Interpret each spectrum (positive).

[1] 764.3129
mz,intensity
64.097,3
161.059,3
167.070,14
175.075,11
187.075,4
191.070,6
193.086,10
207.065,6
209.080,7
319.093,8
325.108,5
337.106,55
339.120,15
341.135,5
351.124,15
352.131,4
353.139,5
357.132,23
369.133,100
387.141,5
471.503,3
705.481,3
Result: Ion C37H50NO16+, likely [M+NH4]+ of C37H46O16; structure open. (p = 0.91). It comes off at 4.9 min.
Annotated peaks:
- 167.070 = C9H11O3+
- 175.075 = C11H11O2+
- 191.070 = C11H11O3+
- 193.086 = C11H13O3+
- 207.065 = C11H11O4+
- 209.080 = C11H13O4+
- 325.108 = C19H17O5+
- 337.106 = C20H17O5+
- 351.124 = C21H19O5+
- 353.139 = C21H21O5+
- 369.133 = C21H21O6+

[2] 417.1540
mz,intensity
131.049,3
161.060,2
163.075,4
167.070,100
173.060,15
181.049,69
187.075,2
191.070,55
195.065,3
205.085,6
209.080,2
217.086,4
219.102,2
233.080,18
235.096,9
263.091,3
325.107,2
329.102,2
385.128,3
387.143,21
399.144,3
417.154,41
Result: The ion is C22H25O8+. (p = 1.00). It comes off at 4.9 min.
Annotated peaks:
- 167.070 = C9H11O3+
- 173.060 = C11H9O2+
- 181.049 = C9H9O4+
- 191.070 = C11H11O3+
- 205.085 = C12H13O3+
- 233.080 = C13H13O4+ (loss of C9H12O4)
- 235.096 = C13H15O4+ (loss of C9H10O4)
- 387.143 = C21H23O7+ (loss of CH2O)
- 417.154 = C22H25O8+ precursor

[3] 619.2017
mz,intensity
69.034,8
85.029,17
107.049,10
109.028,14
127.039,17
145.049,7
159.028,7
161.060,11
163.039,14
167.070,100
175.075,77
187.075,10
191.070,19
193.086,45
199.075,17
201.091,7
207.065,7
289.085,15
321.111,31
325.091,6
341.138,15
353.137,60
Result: The ion is C30H35O14+. Class: 2-arylbenzofuran flavonoids. (p = 0.94). It comes off at 4.9 min.
Annotated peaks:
- 69.034 = C4H5O+
- 85.029 = C4H5O2+
- 107.049 = C7H7O+
- 109.028 = C6H5O2+
- 127.039 = C6H7O3+
- 145.049 = C6H9O4+
- 159.028 = C6H7O5+
- 161.060 = C10H9O2+
- 163.039 = C9H7O3+
- 167.070 = C9H11O3+
- 175.075 = C11H11O2+
- 187.075 = C12H11O2+
- 191.070 = C11H11O3+
- 193.086 = C11H13O3+
- 199.075 = C13H11O2+
- 201.091 = C13H13O2+
- 207.065 = C11H11O4+
- 289.085 = C19H13O3+
- 325.091 = C15H17O8+
- 341.138 = C20H21O5+
- 353.137 = C21H21O5+

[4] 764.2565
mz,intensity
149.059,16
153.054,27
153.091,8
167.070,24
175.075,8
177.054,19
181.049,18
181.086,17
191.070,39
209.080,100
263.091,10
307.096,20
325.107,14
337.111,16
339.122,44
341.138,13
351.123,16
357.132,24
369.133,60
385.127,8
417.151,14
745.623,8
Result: Not annotated. It comes off at 4.9 min.

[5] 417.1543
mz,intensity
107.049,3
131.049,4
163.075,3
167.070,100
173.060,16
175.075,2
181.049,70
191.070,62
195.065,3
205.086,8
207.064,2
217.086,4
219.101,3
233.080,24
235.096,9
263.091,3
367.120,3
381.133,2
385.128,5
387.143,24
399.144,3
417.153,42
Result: The ion is C22H25O8+. Class: Furanoid lignans. (p = 1.00). It comes off at 4.9 min.
Annotated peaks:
- 167.070 = C9H11O3+
- 173.060 = C11H9O2+
- 181.049 = C9H9O4+
- 191.070 = C11H11O3+
- 205.086 = C12H13O3+
- 233.080 = C13H13O4+ (loss of C9H12O4)
- 235.096 = C13H15O4+ (loss of C9H10O4)
- 385.128 = C21H21O7+ (loss of CH4O)
- 387.143 = C21H23O7+ (loss of CH2O)
- 417.153 = C22H25O8+ precursor

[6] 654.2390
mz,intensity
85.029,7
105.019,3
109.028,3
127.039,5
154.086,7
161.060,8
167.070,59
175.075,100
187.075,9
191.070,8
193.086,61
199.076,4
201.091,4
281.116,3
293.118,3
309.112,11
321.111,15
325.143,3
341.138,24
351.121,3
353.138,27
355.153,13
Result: Ion C30H40NO15+, likely [M+NH4]+ of C30H36O15; structure open. (p = 0.97). It comes off at 4.9 min.
Annotated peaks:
- 85.029 = C4H5O2+
- 127.039 = C6H7O3+
- 154.086 = C8H12NO2+
- 161.060 = C10H9O2+
- 167.070 = C9H11O3+
- 175.075 = C11H11O2+
- 187.075 = C12H11O2+
- 191.070 = C11H11O3+
- 193.086 = C11H13O3+
- 199.076 = C13H11O2+
- 201.091 = C13H13O2+
- 309.112 = C19H17O4+
- 321.111 = C20H17O4+
- 341.138 = C20H21O5+
- 353.138 = C21H21O5+
- 355.153 = C21H23O5+

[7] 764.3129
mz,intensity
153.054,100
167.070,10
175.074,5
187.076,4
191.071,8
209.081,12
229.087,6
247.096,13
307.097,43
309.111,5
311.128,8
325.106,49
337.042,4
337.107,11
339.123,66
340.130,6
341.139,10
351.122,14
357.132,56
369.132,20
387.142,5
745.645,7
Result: Ion C37H50NO16+, likely [M+NH4]+ of C37H46O16; structure open. (p = 0.96). It comes off at 4.9 min.
Chance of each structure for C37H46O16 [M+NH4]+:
- COc1cc(C(O)C(CO)Oc2c(OC)cc(C3Oc4c(OC)cc(C=CCO)cc4C3COC3OC(CO)C(O)C(O)C3O)cc2OC)ccc1O: 0.12
- COc1cc(C(O)C(CO)Oc2c(OC)cc(C3Oc4c(OC)cc(C=CCO)cc4C3CO)cc2OC)ccc1OC1OC(CO)C(O)C(O)C1O (in silico): 0.03
- none of these: 0.85
Annotated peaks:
- 153.054 = C8H9O3+
- 167.070 = C9H11O3+
- 187.076 = C12H11O2+
- 191.071 = C11H11O3+
- 209.081 = C11H13O4+
- 229.087 = C14H13O3+
- 247.096 = C14H15O4+
- 307.097 = C19H15O4+
- 311.128 = C19H19O4+
- 325.106 = C19H17O5+
- 337.107 = C20H17O5+
- 339.123 = C20H19O5+
- 341.139 = C20H21O5+
- 351.122 = C21H19O5+
- 357.132 = C20H21O6+
- 369.132 = C21H21O6+

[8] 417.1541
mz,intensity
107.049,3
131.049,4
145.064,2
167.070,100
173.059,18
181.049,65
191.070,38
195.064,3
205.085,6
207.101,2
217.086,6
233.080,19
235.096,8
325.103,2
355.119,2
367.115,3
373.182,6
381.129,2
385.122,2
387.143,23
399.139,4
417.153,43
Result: The ion is C22H25O8+. (p = 1.00). It comes off at 4.9 min.
Annotated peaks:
- 167.070 = C9H11O3+
- 173.059 = C11H9O2+
- 181.049 = C9H9O4+
- 191.070 = C11H11O3+
- 205.085 = C12H13O3+
- 217.086 = C13H13O3+
- 233.080 = C13H13O4+ (loss of C9H12O4)
- 235.096 = C13H15O4+ (loss of C9H10O4)
- 387.143 = C21H23O7+ (loss of CH2O)
- 417.153 = C22H25O8+ precursor

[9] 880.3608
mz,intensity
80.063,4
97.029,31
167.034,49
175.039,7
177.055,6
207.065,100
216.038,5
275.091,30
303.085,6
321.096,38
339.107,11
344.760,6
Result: Unknown. It comes off at 5.0 min.

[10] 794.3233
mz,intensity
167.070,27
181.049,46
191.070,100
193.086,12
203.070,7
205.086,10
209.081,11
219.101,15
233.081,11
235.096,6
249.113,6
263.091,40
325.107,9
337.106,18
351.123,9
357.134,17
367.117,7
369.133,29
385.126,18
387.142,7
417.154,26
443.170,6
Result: Ion C38H52NO17+, likely [M+NH4]+ of C38H48O17; structure open. Class: Lignan glycosides. (p = 0.91). It comes off at 5.0 min.
Annotated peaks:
- 167.070 = C9H11O3+
- 181.049 = C9H9O4+
- 191.070 = C11H11O3+
- 193.086 = C11H13O3+
- 203.070 = C12H11O3+
- 205.086 = C12H13O3+
- 209.081 = C11H13O4+
- 219.101 = C13H15O3+
- 233.081 = C13H13O4+
- 235.096 = C13H15O4+
- 249.113 = C14H17O4+
- 263.091 = C14H15O5+
- 325.107 = C19H17O5+
- 351.123 = C21H19O5+
- 357.134 = C20H21O6+
- 367.117 = C21H19O6+
- 369.133 = C21H21O6+
- 417.154 = C22H25O8+
- 443.170 = C24H27O8+

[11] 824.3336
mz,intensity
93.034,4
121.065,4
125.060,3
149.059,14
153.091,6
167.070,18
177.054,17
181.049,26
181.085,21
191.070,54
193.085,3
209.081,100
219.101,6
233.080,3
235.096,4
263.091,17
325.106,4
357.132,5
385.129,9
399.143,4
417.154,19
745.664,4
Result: Ion C39H54NO18+, likely [M+NH4]+ of C39H50O18; structure open. Class: Lignan glycosides. (p = 0.98). It comes off at 5.0 min.
Chance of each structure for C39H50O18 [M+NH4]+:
- COc1cc(C2OCC3C(c4cc(OC)c(OC(CO)C(O)c5cc(OC)c(OC6OC(CO)C(O)C(O)C6O)c(OC)c5)c(OC)c4)OCC23)cc(OC)c1O: 0.09
- COc1cc(C(O)C(CO)Oc2c(OC)cc(C3OCC4C(c5cc(OC)c(OC6OC(CO)C(O)C(O)C6O)c(OC)c5)OCC34)cc2OC)cc(OC)c1O: 0.07
- none of these: 0.84
Annotated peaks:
- 93.034 = C6H5O+
- 149.059 = C9H9O2+
- 153.091 = C9H13O2+
- 167.070 = C9H11O3+
- 177.054 = C10H9O3+
- 181.049 = C9H9O4+
- 181.085 = C10H13O3+
- 191.070 = C11H11O3+
- 209.081 = C11H13O4+
- 219.101 = C13H15O3+
- 235.096 = C13H15O4+
- 263.091 = C14H15O5+
- 385.129 = C21H21O7+
- 399.143 = C22H23O7+
- 417.154 = C22H25O8+

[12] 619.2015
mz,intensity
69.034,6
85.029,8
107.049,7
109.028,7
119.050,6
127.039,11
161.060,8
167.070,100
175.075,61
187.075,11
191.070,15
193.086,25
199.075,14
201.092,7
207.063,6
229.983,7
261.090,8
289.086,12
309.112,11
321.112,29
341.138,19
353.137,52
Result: The ion is C30H35O14+. Class: 2-arylbenzofuran flavonoids. (p = 0.94). It comes off at 5.0 min.
Annotated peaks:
- 69.034 = C4H5O+
- 85.029 = C4H5O2+
- 107.049 = C7H7O+
- 109.028 = C6H5O2+
- 127.039 = C6H7O3+
- 161.060 = C10H9O2+
- 167.070 = C9H11O3+
- 175.075 = C11H11O2+
- 187.075 = C12H11O2+
- 191.070 = C11H11O3+
- 193.086 = C11H13O3+
- 199.075 = C13H11O2+
- 201.092 = C13H13O2+
- 261.090 = C18H13O2+
- 289.086 = C19H13O3+
- 309.112 = C19H17O4+
- 321.112 = C20H17O4+
- 341.138 = C20H21O5+
- 353.137 = C21H21O5+

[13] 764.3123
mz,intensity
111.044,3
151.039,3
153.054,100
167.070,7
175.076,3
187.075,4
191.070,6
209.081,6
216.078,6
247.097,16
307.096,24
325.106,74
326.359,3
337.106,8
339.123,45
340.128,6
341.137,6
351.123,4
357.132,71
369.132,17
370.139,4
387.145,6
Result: Ion C37H50NO16+, likely [M+NH4]+ of C37H46O16; structure open. Class: 2-arylbenzofuran flavonoids. (p = 0.98). It comes off at 5.0 min.
Chance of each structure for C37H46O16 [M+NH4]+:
- COc1cc(C(O)C(CO)Oc2c(OC)cc(C3Oc4c(OC)cc(C=CCO)cc4C3COC3OC(CO)C(O)C(O)C3O)cc2OC)ccc1O: 0.13
- COc1cc(C(O)C(CO)Oc2c(OC)cc(C3Oc4c(OC)cc(C=CCO)cc4C3CO)cc2OC)ccc1OC1OC(CO)C(O)C(O)C1O (in silico): 0.03
- none of these: 0.84
Annotated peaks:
- 153.054 = C8H9O3+
- 167.070 = C9H11O3+
- 191.070 = C11H11O3+
- 209.081 = C11H13O4+
- 247.097 = C14H15O4+
- 307.096 = C19H15O4+
- 325.106 = C19H17O5+
- 337.106 = C20H17O5+
- 339.123 = C20H19O5+
- 341.137 = C20H21O5+
- 351.123 = C21H19O5+
- 357.132 = C20H21O6+
- 369.132 = C21H21O6+
- 387.145 = C21H23O7+

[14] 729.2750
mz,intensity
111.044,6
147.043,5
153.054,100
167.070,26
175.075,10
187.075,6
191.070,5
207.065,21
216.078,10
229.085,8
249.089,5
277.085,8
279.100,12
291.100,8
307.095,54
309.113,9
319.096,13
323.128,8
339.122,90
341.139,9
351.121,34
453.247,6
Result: The ion is C37H45O15+. (p = 0.92). It comes off at 5.0 min.
Annotated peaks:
- 111.044 = C6H7O2+
- 147.043 = C9H7O2+
- 153.054 = C8H9O3+
- 167.070 = C9H11O3+
- 175.075 = C11H11O2+
- 187.075 = C12H11O2+
- 191.070 = C11H11O3+
- 207.065 = C11H11O4+
- 216.078 = C13H12O3+•
- 229.085 = C14H13O3+
- 277.085 = C18H13O3+
- 307.095 = C19H15O4+
- 309.113 = C19H17O4+
- 319.096 = C20H15O4+
- 323.128 = C20H19O4+
- 339.122 = C20H19O5+
- 341.139 = C20H21O5+
- 351.121 = C21H19O5+
- 453.247 = C24H37O8+

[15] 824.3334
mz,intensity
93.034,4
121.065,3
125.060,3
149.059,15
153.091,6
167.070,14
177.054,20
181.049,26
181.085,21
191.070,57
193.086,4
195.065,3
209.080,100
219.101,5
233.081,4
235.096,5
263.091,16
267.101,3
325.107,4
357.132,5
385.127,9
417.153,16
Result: Ion C39H54NO18+, likely [M+NH4]+ of C39H50O18; structure open. Class: Lignan glycosides. (p = 0.98). It comes off at 5.0 min.
Chance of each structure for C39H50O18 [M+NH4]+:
- COc1cc(C2OCC3C(c4cc(OC)c(OC(CO)C(O)c5cc(OC)c(OC6OC(CO)C(O)C(O)C6O)c(OC)c5)c(OC)c4)OCC23)cc(OC)c1O: 0.09
- COc1cc(C(O)C(CO)Oc2c(OC)cc(C3OCC4C(c5cc(OC)c(OC6OC(CO)C(O)C(O)C6O)c(OC)c5)OCC34)cc2OC)cc(OC)c1O: 0.07
- none of these: 0.84
Annotated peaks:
- 149.059 = C9H9O2+
- 153.091 = C9H13O2+
- 167.070 = C9H11O3+
- 177.054 = C10H9O3+
- 181.049 = C9H9O4+
- 181.085 = C10H13O3+
- 191.070 = C11H11O3+
- 193.086 = C11H13O3+
- 209.080 = C11H13O4+
- 219.101 = C13H15O3+
- 233.081 = C13H13O4+
- 235.096 = C13H15O4+
- 263.091 = C14H15O5+
- 325.107 = C19H17O5+
- 357.132 = C20H21O6+
- 385.127 = C21H21O7+
- 417.153 = C22H25O8+

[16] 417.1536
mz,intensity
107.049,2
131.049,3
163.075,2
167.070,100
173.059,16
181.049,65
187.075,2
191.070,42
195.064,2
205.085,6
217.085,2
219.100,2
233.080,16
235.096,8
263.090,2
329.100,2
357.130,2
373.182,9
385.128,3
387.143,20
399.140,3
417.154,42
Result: The ion is C22H25O8+. (p = 1.00). It comes off at 5.0 min.
Annotated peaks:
- 167.070 = C9H11O3+
- 173.059 = C11H9O2+
- 181.049 = C9H9O4+
- 191.070 = C11H11O3+
- 205.085 = C12H13O3+
- 233.080 = C13H13O4+ (loss of C9H12O4)
- 235.096 = C13H15O4+ (loss of C9H10O4)
- 387.143 = C21H23O7+ (loss of CH2O)
- 417.154 = C22H25O8+ precursor

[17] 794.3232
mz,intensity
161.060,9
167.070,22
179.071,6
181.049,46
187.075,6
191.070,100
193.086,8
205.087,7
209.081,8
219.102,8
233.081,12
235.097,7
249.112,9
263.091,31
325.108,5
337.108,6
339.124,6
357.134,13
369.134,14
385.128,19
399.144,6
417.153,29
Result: Ion C38H52NO17+, likely [M+NH4]+ of C38H48O17; structure open. Class: Lignan glycosides. (p = 0.92). It comes off at 5.0 min.
Annotated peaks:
- 161.060 = C10H9O2+
- 167.070 = C9H11O3+
- 179.071 = C10H11O3+
- 181.049 = C9H9O4+
- 187.075 = C12H11O2+
- 191.070 = C11H11O3+
- 193.086 = C11H13O3+
- 205.087 = C12H13O3+
- 209.081 = C11H13O4+
- 219.102 = C13H15O3+
- 233.081 = C13H13O4+
- 235.097 = C13H15O4+
- 249.112 = C14H17O4+
- 263.091 = C14H15O5+
- 325.108 = C19H17O5+
- 337.108 = C20H17O5+
- 339.124 = C20H19O5+
- 357.134 = C20H21O6+
- 369.134 = C21H21O6+
- 385.128 = C21H21O7+
- 399.144 = C22H23O7+
- 417.153 = C22H25O8+

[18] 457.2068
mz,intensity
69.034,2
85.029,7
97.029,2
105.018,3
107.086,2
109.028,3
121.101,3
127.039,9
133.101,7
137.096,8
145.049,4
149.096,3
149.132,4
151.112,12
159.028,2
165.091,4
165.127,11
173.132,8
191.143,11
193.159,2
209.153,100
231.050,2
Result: The ion is C22H33O10+. (p = 0.99). It comes off at 5.0 min.
Annotated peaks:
- 85.029 = C4H5O2+
- 127.039 = C6H7O3+
- 133.101 = C10H13+
- 137.096 = C9H13O+
- 145.049 = C6H9O4+
- 149.132 = C11H17+
- 151.112 = C10H15O+
- 165.091 = C10H13O2+
- 165.127 = C11H17O+
- 173.132 = C13H17+
- 191.143 = C13H19O+
- 209.153 = C13H21O2+

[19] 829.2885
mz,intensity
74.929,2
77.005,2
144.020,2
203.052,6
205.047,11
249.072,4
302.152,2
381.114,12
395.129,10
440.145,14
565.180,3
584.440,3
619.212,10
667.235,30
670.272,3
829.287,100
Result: Ion C39H50NaO18+, likely [M+Na]+ of C39H50O18; structure open. Class: Lignan glycosides. (p = 0.95). It comes off at 5.0 min.
Chance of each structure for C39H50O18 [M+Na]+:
- COc1cc(C2OCC3C(c4cc(OC)c(OC(CO)C(O)c5cc(OC)c(OC6OC(CO)C(O)C(O)C6O)c(OC)c5)c(OC)c4)OCC23)cc(OC)c1O: 0.29
- COc1cc(C(O)C(CO)Oc2c(OC)cc(C3OCC4C(c5cc(OC)c(OC6OC(CO)C(O)C(O)C6O)c(OC)c5)OCC34)cc2OC)cc(OC)c1O: 0.07
- COc1cc(C2OCC3C(c4cc(OC)c(OC(CO)C(O)c5ccc(OC)c(OC6OC(CO)C(O)C(O)C6O)c5OC)c(OC)c4)OCC23)cc(OC)c1O (in silico): 0.03
- none of these: 0.61
Annotated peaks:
- 203.052 = C6H12NaO6+
- 205.047 = C9H10NaO4+
- 440.145 = C22H25NaO8+•
- 667.235 = C33H40NaO13+ (loss of C6H10O5)
- 829.287 = C39H50NaO18+ precursor

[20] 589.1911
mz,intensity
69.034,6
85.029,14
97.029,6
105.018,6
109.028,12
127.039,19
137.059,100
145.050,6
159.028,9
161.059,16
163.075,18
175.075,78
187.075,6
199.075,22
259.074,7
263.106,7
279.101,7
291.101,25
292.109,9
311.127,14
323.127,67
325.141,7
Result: The ion is C29H33O13+. (p = 0.99). It comes off at 5.0 min.
Annotated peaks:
- 69.034 = C4H5O+
- 85.029 = C4H5O2+
- 97.029 = C5H5O2+
- 105.018 = C3H5O4+
- 109.028 = C6H5O2+
- 127.039 = C6H7O3+
- 137.059 = C8H9O2+
- 145.050 = C6H9O4+
- 159.028 = C6H7O5+
- 161.059 = C10H9O2+
- 163.075 = C10H11O2+
- 175.075 = C11H11O2+
- 187.075 = C12H11O2+
- 199.075 = C13H11O2+
- 263.106 = C18H15O2+
- 279.101 = C18H15O3+
- 291.101 = C19H15O3+
- 311.127 = C19H19O4+
- 323.127 = C20H19O4+

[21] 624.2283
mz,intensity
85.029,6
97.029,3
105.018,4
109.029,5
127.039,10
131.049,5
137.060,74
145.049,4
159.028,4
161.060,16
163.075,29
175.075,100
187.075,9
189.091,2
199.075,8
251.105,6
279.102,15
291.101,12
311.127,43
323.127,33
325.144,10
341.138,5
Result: Ion C29H38NO14+, likely [M+NH4]+ of C29H34O14; structure open. (p = 0.98). It comes off at 5.0 min.
Annotated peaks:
- 85.029 = C4H5O2+
- 109.029 = C6H5O2+
- 127.039 = C6H7O3+
- 131.049 = C9H7O+
- 137.060 = C8H9O2+
- 159.028 = C6H7O5+
- 161.060 = C10H9O2+
- 163.075 = C10H11O2+
- 175.075 = C11H11O2+
- 187.075 = C12H11O2+
- 199.075 = C13H11O2+
- 279.102 = C18H15O3+
- 291.101 = C19H15O3+
- 311.127 = C19H19O4+
- 323.127 = C20H19O4+
- 325.144 = C20H21O4+
- 341.138 = C20H21O5+

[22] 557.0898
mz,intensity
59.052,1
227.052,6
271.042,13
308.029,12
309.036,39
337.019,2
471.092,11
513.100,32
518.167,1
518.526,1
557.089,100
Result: Ion C24H22NaO14+, likely [M+Na]+ of C24H22O14; structure open. Class: Flavonoids. (p = 0.99). It comes off at 5.0 min.
Chance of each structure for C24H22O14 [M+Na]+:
- UNII-Y21Y84KXUM, O=C(O)CC(=O)OCC1OC(Oc2c(-c3ccc(O)cc3)oc3cc(O)cc(O)c3c2=O)C(O)C(O)C1O: 0.49
- O=C(O)CC(=O)OC1C(O)C(CO)OC(Oc2c(-c3ccc(O)cc3)oc3cc(O)cc(O)c3c2=O)C1O: 0.13
- O=C(O)CC(=O)OC1C(CO)OC(Oc2c(-c3ccc(O)cc3)oc3cc(O)cc(O)c3c2=O)C(O)C1O: 0.11
- none of these: 0.27
Annotated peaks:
- 227.052 = C8H12NaO6+
- 271.042 = C9H12NaO8+
- 308.029 = C15H9NaO6+•
- 309.036 = C15H10NaO6+
- 471.092 = C23H19O11+ (loss of CH3NaO3)
- 513.100 = C23H22NaO12+ (loss of CO2)
- 557.089 = C24H22NaO14+ precursor

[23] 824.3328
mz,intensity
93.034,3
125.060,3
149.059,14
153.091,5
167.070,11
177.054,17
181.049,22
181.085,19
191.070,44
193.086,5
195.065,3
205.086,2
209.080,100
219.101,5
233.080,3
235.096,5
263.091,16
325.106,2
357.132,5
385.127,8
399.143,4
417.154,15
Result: Ion C39H54NO18+, likely [M+NH4]+ of C39H50O18; structure open. (p = 0.98). It comes off at 5.0 min.
Chance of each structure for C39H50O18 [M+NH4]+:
- COc1cc(C2OCC3C(c4cc(OC)c(OC(CO)C(O)c5cc(OC)c(OC6OC(CO)C(O)C(O)C6O)c(OC)c5)c(OC)c4)OCC23)cc(OC)c1O: 0.09
- COc1cc(C(O)C(CO)Oc2c(OC)cc(C3OCC4C(c5cc(OC)c(OC6OC(CO)C(O)C(O)C6O)c(OC)c5)OCC34)cc2OC)cc(OC)c1O: 0.07
- none of these: 0.84
Annotated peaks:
- 149.059 = C9H9O2+
- 153.091 = C9H13O2+
- 167.070 = C9H11O3+
- 177.054 = C10H9O3+
- 181.049 = C9H9O4+
- 181.085 = C10H13O3+
- 191.070 = C11H11O3+
- 193.086 = C11H13O3+
- 209.080 = C11H13O4+
- 219.101 = C13H15O3+
- 235.096 = C13H15O4+
- 263.091 = C14H15O5+
- 417.154 = C22H25O8+

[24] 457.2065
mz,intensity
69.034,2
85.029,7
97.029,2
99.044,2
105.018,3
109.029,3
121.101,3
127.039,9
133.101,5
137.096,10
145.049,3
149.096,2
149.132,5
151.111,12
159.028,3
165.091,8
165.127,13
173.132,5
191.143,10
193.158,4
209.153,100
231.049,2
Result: The ion is C22H33O10+. (p = 0.99). It comes off at 5.0 min.
Annotated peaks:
- 85.029 = C4H5O2+
- 127.039 = C6H7O3+
- 133.101 = C10H13+
- 137.096 = C9H13O+
- 149.132 = C11H17+
- 151.111 = C10H15O+
- 165.091 = C10H13O2+
- 165.127 = C11H17O+
- 173.132 = C13H17+
- 191.143 = C13H19O+
- 209.153 = C13H21O2+

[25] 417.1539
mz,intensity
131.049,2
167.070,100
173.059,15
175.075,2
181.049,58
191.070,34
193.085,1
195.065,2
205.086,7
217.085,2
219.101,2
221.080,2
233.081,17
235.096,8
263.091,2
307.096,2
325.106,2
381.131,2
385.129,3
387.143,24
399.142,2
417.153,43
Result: The ion is C22H25O8+. Class: Furanoid lignans. (p = 1.00). It comes off at 5.0 min.
Annotated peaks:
- 167.070 = C9H11O3+
- 173.059 = C11H9O2+
- 181.049 = C9H9O4+
- 191.070 = C11H11O3+
- 205.086 = C12H13O3+
- 233.081 = C13H13O4+ (loss of C9H12O4)
- 235.096 = C13H15O4+ (loss of C9H10O4)
- 387.143 = C21H23O7+ (loss of CH2O)
- 417.153 = C22H25O8+ precursor

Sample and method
Organism: Thunbergia mysorensis
Mass spectrometer: Orbitrap Fusion
Material: stem
Setting: botanical garden, adult live plants
Data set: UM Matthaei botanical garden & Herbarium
Tags: Plant peptides
MassIVE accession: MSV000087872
